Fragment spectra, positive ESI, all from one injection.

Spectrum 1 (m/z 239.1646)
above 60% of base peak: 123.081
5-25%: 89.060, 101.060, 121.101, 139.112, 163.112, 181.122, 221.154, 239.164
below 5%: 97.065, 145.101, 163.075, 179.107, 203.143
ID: The ion is C14H23O3+. tR 394 s.
Peak assignments: 101.060 = C5H9O2+ loss of C9H14O; 139.112 = C9H15O+ loss of C5H8O2; 163.112 = C11H15O+ loss of C3H8O2; 181.122 = C11H17O2+ loss of C3H6O; 203.143 = C14H19O+ loss of 2 H2O; 221.154 = C14H21O2+ loss of H2O; 239.164 = C14H23O3+ precursor

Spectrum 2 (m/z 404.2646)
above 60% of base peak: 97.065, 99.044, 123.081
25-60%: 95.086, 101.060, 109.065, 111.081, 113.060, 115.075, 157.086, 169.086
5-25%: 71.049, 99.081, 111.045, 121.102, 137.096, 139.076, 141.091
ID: Likely formula C20H34O7 ([M+NH4]+, ion C20H38NO7+). tR 435 s.
Peak assignments: 71.049 = C4H7O+; 95.086 = C7H11+; 97.065 = C6H9O+; 99.044 = C5H7O2+; 99.081 = C6H11O+; 101.060 = C5H9O2+; 109.065 = C7H9O+; 111.045 = C6H7O2+; 111.081 = C7H11O+; 113.060 = C6H9O2+; 115.075 = C6H11O2+; 139.076 = C8H11O2+; 141.091 = C8H13O2+; 157.086 = C8H13O3+; 169.086 = C9H13O3+

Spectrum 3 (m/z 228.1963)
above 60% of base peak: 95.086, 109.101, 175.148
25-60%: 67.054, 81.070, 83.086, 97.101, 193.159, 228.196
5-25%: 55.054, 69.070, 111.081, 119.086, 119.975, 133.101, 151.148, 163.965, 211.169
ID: The ion is C13H26NO2+. Likely class: Fatty Acyls. tR 430 s.
Peak assignments: 55.054 = C4H7+ loss of C9H19NO2; 67.054 = C5H7+ loss of C8H19NO2; 69.070 = C5H9+ loss of C8H17NO2; 81.070 = C6H9+ loss of C7H17NO2; 83.086 = C6H11+ loss of C7H15NO2; 95.086 = C7H11+ loss of C6H15NO2; 97.101 = C7H13+ loss of C6H13NO2; 109.101 = C8H13+ loss of C5H13NO2; 111.081 = C7H11O+ loss of C6H15NO; 119.086 = C9H11+ loss of C4H15NO2; 133.101 = C10H13+ loss of C3H13NO2; 151.148 = C11H19+ loss of C2H7NO2; 175.148 = C13H19+ loss of 2 H2O + NH3; 193.159 = C13H21O+ loss of H2O + NH3; 211.169 = C13H23O2+ loss of NH3; 228.196 = C13H26NO2+ precursor

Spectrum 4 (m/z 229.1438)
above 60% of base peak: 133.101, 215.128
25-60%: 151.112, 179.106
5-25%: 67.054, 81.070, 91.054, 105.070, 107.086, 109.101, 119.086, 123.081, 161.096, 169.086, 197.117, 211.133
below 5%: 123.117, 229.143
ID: The ion is C12H21O4+. tR 423 s.
Peak assignments: 67.054 = C5H7+ loss of C7H14O4; 81.070 = C6H9+ loss of C6H12O4; 91.054 = C7H7+ loss of C5H14O4; 105.070 = C8H9+ loss of C4H12O4; 107.086 = C8H11+ loss of C4H10O4; 109.101 = C8H13+ loss of C4H8O4; 119.086 = C9H11+ loss of C3H10O4; 123.117 = C9H15+ loss of C3H6O4; 133.101 = C10H13+ loss of C2H8O4; 151.112 = C10H15O+ loss of C2H6O3; 161.096 = C11H13O+ loss of CH8O3; 169.086 = C9H13O3+ loss of C3H8O; 179.106 = C11H15O2+ loss of CH6O2; 197.117 = C11H17O3+ loss of CH4O; 211.133 = C12H19O3+ loss of H2O; 215.128 = C11H19O4+ loss of CH2; 229.143 = C12H21O4+ precursor

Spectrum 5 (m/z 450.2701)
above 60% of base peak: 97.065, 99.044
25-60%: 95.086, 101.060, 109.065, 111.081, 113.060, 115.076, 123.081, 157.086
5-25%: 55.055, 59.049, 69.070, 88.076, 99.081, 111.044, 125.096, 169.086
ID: The ion is C21H40NO9+. tR 410 s.
Peak assignments: 55.055 = C4H7+; 59.049 = C3H7O+; 69.070 = C5H9+; 95.086 = C7H11+; 97.065 = C6H9O+; 99.044 = C5H7O2+; 99.081 = C6H11O+; 101.060 = C5H9O2+; 109.065 = C7H9O+; 111.044 = C6H7O2+; 111.081 = C7H11O+; 113.060 = C6H9O2+; 115.076 = C6H11O2+; 125.096 = C8H13O+; 157.086 = C8H13O3+; 169.086 = C9H13O3+

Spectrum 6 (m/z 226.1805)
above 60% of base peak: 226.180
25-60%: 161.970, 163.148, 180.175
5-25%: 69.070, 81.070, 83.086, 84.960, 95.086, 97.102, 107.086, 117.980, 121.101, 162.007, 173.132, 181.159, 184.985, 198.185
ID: The ion is C13H24NO2+. tR 385 s.
Peak assignments: 69.070 = C5H9+ loss of C8H15NO2; 81.070 = C6H9+ loss of C7H15NO2; 83.086 = C6H11+ loss of C7H13NO2; 95.086 = C7H11+ loss of C6H13NO2; 97.102 = C7H13+ loss of C6H11NO2; 107.086 = C8H11+ loss of C5H13NO2; 163.148 = C12H19+ loss of CH5NO2; 173.132 = C13H17+ loss of 2 H2O + NH3; 180.175 = C12H22N+ loss of CH2O2; 181.159 = C12H21O+ loss of CH3NO; 198.185 = C12H24NO+ loss of CO; 226.180 = C13H24NO2+ precursor
Candidates, with the chance of each: 13-amino-13-oxotridecanoic acid, NC(=O)CCCCCCCCCCCC(=O)O as [M+H-H2O]+ (in silico) (0.09); azacyclotetradecane-2,14-dione, O=C1CCCCCCCCCCCC(=O)N1 as [M+H]+ (0.05); not listed (0.86)

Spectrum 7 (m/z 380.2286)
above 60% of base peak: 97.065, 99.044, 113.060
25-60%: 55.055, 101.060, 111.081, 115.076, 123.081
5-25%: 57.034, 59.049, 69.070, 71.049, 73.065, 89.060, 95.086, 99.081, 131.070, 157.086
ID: Likely formula C17H30O8 ([M+NH4]+, ion C17H34NO8+). tR 402 s.
Peak assignments: 55.055 = C4H7+; 57.034 = C3H5O+; 59.049 = C3H7O+; 69.070 = C5H9+; 71.049 = C4H7O+; 73.065 = C4H9O+; 89.060 = C4H9O2+; 95.086 = C7H11+; 97.065 = C6H9O+; 99.044 = C5H7O2+; 99.081 = C6H11O+; 101.060 = C5H9O2+; 111.081 = C7H11O+; 113.060 = C6H9O2+; 115.076 = C6H11O2+; 131.070 = C6H11O3+; 157.086 = C8H13O3+

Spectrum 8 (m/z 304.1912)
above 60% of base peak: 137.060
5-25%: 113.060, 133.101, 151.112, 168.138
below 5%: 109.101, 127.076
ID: The ion is C18H26NO3+. tR 417 s.
Peak assignments: 113.060 = C6H9O2+ loss of C12H17NO; 133.101 = C10H13+ loss of C8H13NO3; 137.060 = C8H9O2+ loss of C10H17NO; 151.112 = C10H15O+ loss of C8H11NO2; 168.138 = C10H18NO+ loss of C8H8O2

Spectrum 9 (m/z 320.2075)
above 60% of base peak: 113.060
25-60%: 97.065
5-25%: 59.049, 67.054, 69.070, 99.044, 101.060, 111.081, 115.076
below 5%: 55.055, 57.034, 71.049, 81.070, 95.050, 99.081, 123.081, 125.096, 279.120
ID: Likely formula C15H26O6 ([M+NH4]+, ion C15H30NO6+). tR 462 s.
Peak assignments: 55.055 = C4H7+; 59.049 = C3H7O+; 67.054 = C5H7+; 69.070 = C5H9+; 95.050 = C6H7O+; 97.065 = C6H9O+; 99.044 = C5H7O2+; 99.081 = C6H11O+; 101.060 = C5H9O2+; 111.081 = C7H11O+; 113.060 = C6H9O2+; 115.076 = C6H11O2+

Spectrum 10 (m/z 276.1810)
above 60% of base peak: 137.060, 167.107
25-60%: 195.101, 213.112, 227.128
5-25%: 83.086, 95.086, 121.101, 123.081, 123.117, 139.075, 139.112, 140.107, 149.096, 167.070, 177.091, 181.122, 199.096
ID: The ion is C13H26NO5+. tR 425 s.
Peak assignments: 83.086 = C6H11+ loss of C7H15NO5; 95.086 = C7H11+ loss of C6H15NO5; 123.117 = C9H15+ loss of C4H11NO5; 137.060 = C8H9O2+ loss of C5H17NO3; 139.075 = C8H11O2+ loss of C5H15NO3; 139.112 = C9H15O+ loss of C4H11NO4; 149.096 = C10H13O+ loss of C3H13NO4; 167.107 = C10H15O2+ loss of C3H11NO3; 177.091 = C11H13O2+ loss of C2H13NO3; 181.122 = C11H17O2+ loss of C2H9NO3; 195.101 = C11H15O3+ loss of C2H11NO2; 199.096 = C10H15O4+ loss of C3H11NO; 213.112 = C11H17O4+ loss of C2H9NO; 227.128 = C12H19O4+ loss of CH7NO

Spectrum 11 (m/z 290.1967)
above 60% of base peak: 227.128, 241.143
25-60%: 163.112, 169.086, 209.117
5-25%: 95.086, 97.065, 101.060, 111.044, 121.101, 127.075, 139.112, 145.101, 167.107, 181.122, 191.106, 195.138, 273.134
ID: Likely formula C14H24O5 ([M+NH4]+, ion C14H28NO5+). tR 461 s.
Peak assignments: 95.086 = C7H11+ loss of C7H17NO5; 97.065 = C6H9O+ loss of C8H19NO4; 101.060 = C5H9O2+ loss of C9H19NO3; 111.044 = C6H7O2+ loss of C8H21NO3; 127.075 = C7H11O2+ loss of C7H17NO3; 139.112 = C9H15O+ loss of C5H13NO4; 145.101 = C11H13+ loss of C3H15NO5; 163.112 = C11H15O+ loss of C3H13NO4; 181.122 = C11H17O2+ loss of C3H11NO3; 191.106 = C12H15O2+ loss of C2H13NO3; 195.138 = C12H19O2+ loss of C2H9NO3; 209.117 = C12H17O3+ loss of C2H11NO2; 227.128 = C12H19O4+ loss of C2H9NO; 241.143 = C13H21O4+ loss of CH7NO

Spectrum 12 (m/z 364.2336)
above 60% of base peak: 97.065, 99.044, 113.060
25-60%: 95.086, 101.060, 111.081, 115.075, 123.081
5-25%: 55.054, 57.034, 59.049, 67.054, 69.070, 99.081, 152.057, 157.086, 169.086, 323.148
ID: Likely formula C17H30O7 ([M+NH4]+, ion C17H34NO7+). tR 401 s.
Peak assignments: 55.054 = C4H7+; 57.034 = C3H5O+; 59.049 = C3H7O+; 67.054 = C5H7+; 69.070 = C5H9+; 95.086 = C7H11+; 97.065 = C6H9O+; 99.044 = C5H7O2+; 99.081 = C6H11O+; 101.060 = C5H9O2+; 111.081 = C7H11O+; 113.060 = C6H9O2+; 115.075 = C6H11O2+; 157.086 = C8H13O3+; 169.086 = C9H13O3+ loss of C8H21NO4

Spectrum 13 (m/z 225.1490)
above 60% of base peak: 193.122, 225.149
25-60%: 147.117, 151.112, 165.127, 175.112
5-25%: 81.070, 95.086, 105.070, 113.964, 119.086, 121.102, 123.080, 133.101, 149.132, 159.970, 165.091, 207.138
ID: The ion is C13H21O3+. tR 466 s.
Peak assignments: 81.070 = C6H9+ loss of C7H12O3; 95.086 = C7H11+ loss of C6H10O3; 105.070 = C8H9+ loss of C5H12O3; 119.086 = C9H11+ loss of C4H10O3; 133.101 = C10H13+ loss of C3H8O3; 147.117 = C11H15+ loss of C2H6O3; 149.132 = C11H17+ loss of C2H4O3; 151.112 = C10H15O+ loss of C3H6O2; 165.091 = C10H13O2+ loss of C3H8O; 165.127 = C11H17O+ loss of C2H4O2; 175.112 = C12H15O+ loss of CH6O2; 193.122 = C12H17O2+ loss of CH4O; 207.138 = C13H19O2+ loss of H2O; 225.149 = C13H21O3+ precursor

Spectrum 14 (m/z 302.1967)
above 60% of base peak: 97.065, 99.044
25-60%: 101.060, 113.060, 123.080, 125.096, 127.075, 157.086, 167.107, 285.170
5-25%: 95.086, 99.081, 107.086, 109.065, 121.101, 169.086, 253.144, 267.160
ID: The ion is C15H28NO5+. tR 412 s.
Peak assignments: 95.086 = C7H11+; 97.065 = C6H9O+; 99.044 = C5H7O2+; 99.081 = C6H11O+; 101.060 = C5H9O2+; 107.086 = C8H11+ loss of C7H17NO5; 109.065 = C7H9O+ loss of C8H19NO4; 113.060 = C6H9O2+ loss of C9H19NO3; 125.096 = C8H13O+ loss of C7H15NO4; 127.075 = C7H11O2+ loss of C8H17NO3; 157.086 = C8H13O3+ loss of C7H15NO2; 167.107 = C10H15O2+ loss of C5H13NO3; 169.086 = C9H13O3+ loss of C6H15NO2; 253.144 = C14H21O4+ loss of CH7NO; 267.160 = C15H23O4+ loss of H2O + NH3; 285.170 = C15H25O5+ loss of NH3

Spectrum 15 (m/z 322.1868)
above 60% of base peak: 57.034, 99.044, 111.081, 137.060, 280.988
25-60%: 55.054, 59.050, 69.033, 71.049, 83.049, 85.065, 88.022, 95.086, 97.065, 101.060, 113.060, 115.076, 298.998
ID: Likely formula C14H24O7 ([M+NH4]+, ion C14H28NO7+). tR 390 s.
Peak assignments: 55.054 = C4H7+; 57.034 = C3H5O+; 59.050 = C3H7O+; 69.033 = C4H5O+; 71.049 = C4H7O+; 83.049 = C5H7O+; 85.065 = C5H9O+; 95.086 = C7H11+; 97.065 = C6H9O+; 99.044 = C5H7O2+; 101.060 = C5H9O2+; 111.081 = C7H11O+; 113.060 = C6H9O2+; 115.076 = C6H11O2+; 137.060 = C8H9O2+ loss of C6H19NO5

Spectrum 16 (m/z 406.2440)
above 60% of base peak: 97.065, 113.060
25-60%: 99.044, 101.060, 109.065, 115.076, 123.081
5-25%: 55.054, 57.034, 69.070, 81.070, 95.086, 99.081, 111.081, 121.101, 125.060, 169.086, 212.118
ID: Likely formula C19H32O8 ([M+NH4]+, ion C19H36NO8+). tR 448 s.
Peak assignments: 55.054 = C4H7+; 57.034 = C3H5O+; 69.070 = C5H9+; 81.070 = C6H9+; 95.086 = C7H11+; 97.065 = C6H9O+; 99.044 = C5H7O2+; 99.081 = C6H11O+; 101.060 = C5H9O2+; 109.065 = C7H9O+; 111.081 = C7H11O+; 113.060 = C6H9O2+; 115.076 = C6H11O2+; 125.060 = C7H9O2+; 169.086 = C9H13O3+

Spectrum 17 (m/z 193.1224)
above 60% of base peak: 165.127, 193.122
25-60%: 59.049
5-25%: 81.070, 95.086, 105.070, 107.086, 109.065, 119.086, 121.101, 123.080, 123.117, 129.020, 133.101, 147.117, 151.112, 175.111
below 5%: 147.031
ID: The ion is C12H17O2+. tR 460 s.
Peak assignments: 59.049 = C3H7O+ loss of C9H10O; 81.070 = C6H9+ loss of C6H8O2; 95.086 = C7H11+ loss of C5H6O2; 105.070 = C8H9+ loss of C4H8O2; 107.086 = C8H11+ loss of C4H6O2; 109.065 = C7H9O+ loss of C5H8O; 119.086 = C9H11+ loss of C3H6O2; 123.117 = C9H15+ loss of C3H2O2; 133.101 = C10H13+ loss of C2H4O2; 147.117 = C11H15+ loss of CH2O2; 151.112 = C10H15O+ loss of C2H2O; 165.127 = C11H17O+ loss of CO; 175.111 = C12H15O+ loss of H2O; 193.122 = C12H17O2+ precursor

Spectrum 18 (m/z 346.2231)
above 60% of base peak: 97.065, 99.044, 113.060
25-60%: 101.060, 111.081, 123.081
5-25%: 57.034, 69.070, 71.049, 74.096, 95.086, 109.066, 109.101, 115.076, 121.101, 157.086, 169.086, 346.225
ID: The ion is C17H32NO6+. tR 446 s.
Peak assignments: 57.034 = C3H5O+; 69.070 = C5H9+; 71.049 = C4H7O+; 95.086 = C7H11+; 97.065 = C6H9O+; 99.044 = C5H7O2+; 101.060 = C5H9O2+; 109.066 = C7H9O+; 109.101 = C8H13+; 111.081 = C7H11O+; 113.060 = C6H9O2+; 115.076 = C6H11O2+; 157.086 = C8H13O3+ loss of C9H19NO3; 169.086 = C9H13O3+ loss of C8H19NO3; 346.225 = C17H32NO6+ precursor

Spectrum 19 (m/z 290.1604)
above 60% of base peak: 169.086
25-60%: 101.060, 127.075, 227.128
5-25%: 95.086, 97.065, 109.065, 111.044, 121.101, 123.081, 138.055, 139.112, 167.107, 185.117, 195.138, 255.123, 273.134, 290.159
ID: The ion is C13H24NO6+. tR 429 s.
Peak assignments: 95.086 = C7H11+ loss of C6H13NO6; 97.065 = C6H9O+ loss of C7H15NO5; 101.060 = C5H9O2+ loss of C8H15NO4; 109.065 = C7H9O+ loss of C6H15NO5; 111.044 = C6H7O2+ loss of C7H17NO4; 127.075 = C7H11O2+ loss of C6H13NO4; 139.112 = C9H15O+ loss of C4H9NO5; 167.107 = C10H15O2+ loss of C3H9NO4; 169.086 = C9H13O3+ loss of C4H11NO3; 185.117 = C10H17O3+ loss of C3H7NO3; 195.138 = C12H19O2+ loss of CH5NO4; 227.128 = C12H19O4+ loss of CH5NO2; 255.123 = C13H19O5+ loss of H2O + NH3; 273.134 = C13H21O6+ loss of NH3; 290.159 = C13H24NO6+ precursor

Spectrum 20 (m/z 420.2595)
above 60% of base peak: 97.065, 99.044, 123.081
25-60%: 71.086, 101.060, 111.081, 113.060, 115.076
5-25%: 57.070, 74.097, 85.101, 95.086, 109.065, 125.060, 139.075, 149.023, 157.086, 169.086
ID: Likely formula C20H34O8 ([M+NH4]+, ion C20H38NO8+). tR 382 s.
Peak assignments: 57.070 = C4H9+; 71.086 = C5H11+; 85.101 = C6H13+; 95.086 = C7H11+; 97.065 = C6H9O+; 99.044 = C5H7O2+; 101.060 = C5H9O2+; 109.065 = C7H9O+; 111.081 = C7H11O+; 113.060 = C6H9O2+; 115.076 = C6H11O2+; 125.060 = C7H9O2+; 139.075 = C8H11O2+; 149.023 = C8H5O3+; 157.086 = C8H13O3+; 169.086 = C9H13O3+

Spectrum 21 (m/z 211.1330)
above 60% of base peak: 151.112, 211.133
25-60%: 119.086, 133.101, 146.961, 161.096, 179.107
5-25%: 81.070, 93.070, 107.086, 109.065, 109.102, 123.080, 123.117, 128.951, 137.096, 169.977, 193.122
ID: The ion is C12H19O3+. tR 412 s.
Peak assignments: 81.070 = C6H9+ loss of C6H10O3; 93.070 = C7H9+ loss of C5H10O3; 107.086 = C8H11+ loss of C4H8O3; 109.065 = C7H9O+ loss of C5H10O2; 109.102 = C8H13+ loss of C4H6O3; 119.086 = C9H11+ loss of C3H8O3; 123.117 = C9H15+ loss of C3H4O3; 133.101 = C10H13+ loss of C2H6O3; 151.112 = C10H15O+ loss of C2H4O2; 161.096 = C11H13O+ loss of CH6O2; 179.107 = C11H15O2+ loss of CH4O; 193.122 = C12H17O2+ loss of H2O; 211.133 = C12H19O3+ precursor

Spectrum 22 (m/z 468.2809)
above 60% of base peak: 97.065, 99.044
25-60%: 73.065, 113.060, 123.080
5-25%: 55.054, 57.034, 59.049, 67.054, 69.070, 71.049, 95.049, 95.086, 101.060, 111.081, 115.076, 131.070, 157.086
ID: The ion is C21H42NO10+. Another ion of the same compound would help confirm this. tR 455 s.
Peak assignments: 55.054 = C4H7+; 57.034 = C3H5O+; 59.049 = C3H7O+; 67.054 = C5H7+; 69.070 = C5H9+; 71.049 = C4H7O+; 73.065 = C4H9O+; 95.049 = C6H7O+; 95.086 = C7H11+; 97.065 = C6H9O+; 99.044 = C5H7O2+; 101.060 = C5H9O2+; 111.081 = C7H11O+; 113.060 = C6H9O2+; 115.076 = C6H11O2+; 131.070 = C6H11O3+; 157.086 = C8H13O3+

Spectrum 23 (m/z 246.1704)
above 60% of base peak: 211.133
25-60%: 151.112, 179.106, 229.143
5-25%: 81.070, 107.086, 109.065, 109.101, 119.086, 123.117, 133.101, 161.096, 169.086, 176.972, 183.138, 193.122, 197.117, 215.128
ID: The ion is C12H24NO4+. tR 432 s.
Peak assignments: 81.070 = C6H9+ loss of C6H15NO4; 107.086 = C8H11+ loss of C4H13NO4; 109.065 = C7H9O+ loss of C5H15NO3; 109.101 = C8H13+ loss of C4H11NO4; 119.086 = C9H11+ loss of C3H13NO4; 123.117 = C9H15+ loss of C3H9NO4; 133.101 = C10H13+ loss of C2H11NO4; 151.112 = C10H15O+ loss of C2H9NO3; 161.096 = C11H13O+ loss of CH11NO3; 169.086 = C9H13O3+ loss of C3H11NO; 179.106 = C11H15O2+ loss of CH9NO2; 183.138 = C11H19O2+ loss of CH5NO2; 193.122 = C12H17O2+ loss of 2 H2O + NH3; 197.117 = C11H17O3+ loss of CH7NO; 211.133 = C12H19O3+ loss of H2O + NH3; 215.128 = C11H19O4+ loss of CH5N; 229.143 = C12H21O4+ loss of NH3

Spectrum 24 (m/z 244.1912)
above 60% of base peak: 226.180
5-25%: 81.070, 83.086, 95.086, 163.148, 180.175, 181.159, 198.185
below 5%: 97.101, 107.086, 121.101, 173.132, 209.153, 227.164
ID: Likely formula C13H25NO3 ([M+H]+, ion C13H26NO3+). Likely class: Fatty Acyls. tR 385 s.
Peak assignments: 81.070 = C6H9+ loss of C7H17NO3; 83.086 = C6H11+ loss of C7H15NO3; 95.086 = C7H11+ loss of C6H15NO3; 97.101 = C7H13+ loss of C6H13NO3; 107.086 = C8H11+ loss of C5H15NO3; 163.148 = C12H19+ loss of CH7NO3; 180.175 = C12H22N+ loss of CH2O2 + H2O; 181.159 = C12H21O+ loss of CH5NO2; 198.185 = C12H24NO+ loss of CH2O2; 226.180 = C13H24NO2+ loss of H2O
Candidates for C13H25NO3 [M+H]+, with the chance of each: 13-amino-13-oxotridecanoic acid, NC(=O)CCCCCCCCCCCC(=O)O (in silico) (0.21); not listed (0.79)

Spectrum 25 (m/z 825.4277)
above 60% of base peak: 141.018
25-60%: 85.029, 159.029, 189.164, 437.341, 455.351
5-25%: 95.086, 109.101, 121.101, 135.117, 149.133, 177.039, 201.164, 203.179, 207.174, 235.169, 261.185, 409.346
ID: Likely formula C42H64O16 ([M+H]+, ion C42H65O16+). Likely class: Prenol lipids. tR 464 s.
Peak assignments: 85.029 = C4H5O2+; 95.086 = C7H11+; 109.101 = C8H13+; 135.117 = C10H15+; 141.018 = C6H5O4+; 149.133 = C11H17+; 159.029 = C6H7O5+; 177.039 = C6H9O6+; 189.164 = C14H21+; 201.164 = C15H21+; 203.179 = C15H23+; 207.174 = C14H23O+; 235.169 = C15H23O2+; 261.185 = C17H25O2+; 409.346 = C29H45O+; 437.341 = C30H45O2+; 455.351 = C30H47O3+

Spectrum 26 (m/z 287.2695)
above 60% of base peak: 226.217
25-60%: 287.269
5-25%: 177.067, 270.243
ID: Likely formula C16H34N2O2 ([M+H]+, ion C16H35N2O2+). tR 413 s.
Peak assignments: 226.217 = C14H28NO+ loss of C2H7NO; 270.243 = C16H32NO2+ loss of NH3; 287.269 = C16H35N2O2+ precursor

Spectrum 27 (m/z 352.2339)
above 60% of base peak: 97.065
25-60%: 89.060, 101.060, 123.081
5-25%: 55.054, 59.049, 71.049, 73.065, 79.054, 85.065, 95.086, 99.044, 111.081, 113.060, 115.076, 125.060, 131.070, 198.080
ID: Likely formula C16H30O7 ([M+NH4]+, ion C16H34NO7+). Likely class: Organooxygen compounds. tR 405 s.
Peak assignments: 55.054 = C4H7+; 59.049 = C3H7O+; 71.049 = C4H7O+; 73.065 = C4H9O+; 79.054 = C6H7+; 85.065 = C5H9O+; 89.060 = C4H9O2+; 95.086 = C7H11+; 97.065 = C6H9O+; 99.044 = C5H7O2+; 101.060 = C5H9O2+; 111.081 = C7H11O+; 113.060 = C6H9O2+; 115.076 = C6H11O2+; 125.060 = C7H9O2+; 131.070 = C6H11O3+

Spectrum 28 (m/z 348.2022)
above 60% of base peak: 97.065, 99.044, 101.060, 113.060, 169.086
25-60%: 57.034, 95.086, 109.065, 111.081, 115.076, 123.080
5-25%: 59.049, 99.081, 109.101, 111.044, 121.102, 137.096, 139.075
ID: Likely formula C16H26O7 ([M+NH4]+, ion C16H30NO7+). tR 384 s.
Peak assignments: 57.034 = C3H5O+; 59.049 = C3H7O+; 95.086 = C7H11+; 97.065 = C6H9O+; 99.044 = C5H7O2+; 99.081 = C6H11O+; 101.060 = C5H9O2+; 109.065 = C7H9O+; 109.101 = C8H13+; 111.044 = C6H7O2+; 111.081 = C7H11O+; 113.060 = C6H9O2+; 115.076 = C6H11O2+; 139.075 = C8H11O2+; 169.086 = C9H13O3+ loss of C7H17NO4

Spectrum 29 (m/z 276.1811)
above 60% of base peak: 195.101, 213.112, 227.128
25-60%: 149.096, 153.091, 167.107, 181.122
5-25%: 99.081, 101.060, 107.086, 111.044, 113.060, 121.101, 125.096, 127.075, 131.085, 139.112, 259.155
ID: The ion is C13H26NO5+. tR 403 s.
Peak assignments: 99.081 = C6H11O+ loss of C7H15NO4; 101.060 = C5H9O2+ loss of C8H17NO3; 107.086 = C8H11+ loss of C5H15NO5; 111.044 = C6H7O2+ loss of C7H19NO3; 113.060 = C6H9O2+ loss of C7H17NO3; 125.096 = C8H13O+ loss of C5H13NO4; 127.075 = C7H11O2+ loss of C6H15NO3; 131.085 = C10H11+ loss of C3H15NO5; 139.112 = C9H15O+ loss of C4H11NO4; 149.096 = C10H13O+ loss of C3H13NO4; 167.107 = C10H15O2+ loss of C3H11NO3; 181.122 = C11H17O2+ loss of C2H9NO3; 195.101 = C11H15O3+ loss of C2H11NO2; 213.112 = C11H17O4+ loss of C2H9NO; 227.128 = C12H19O4+ loss of CH7NO; 259.155 = C13H23O5+ loss of NH3

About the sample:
Instrument: Q Exactive
Method: positive mode, Q Exactive, MS2 DDA
Run type: blank
Project: DOM LCMS Interlab Ring Trial - Lab 2
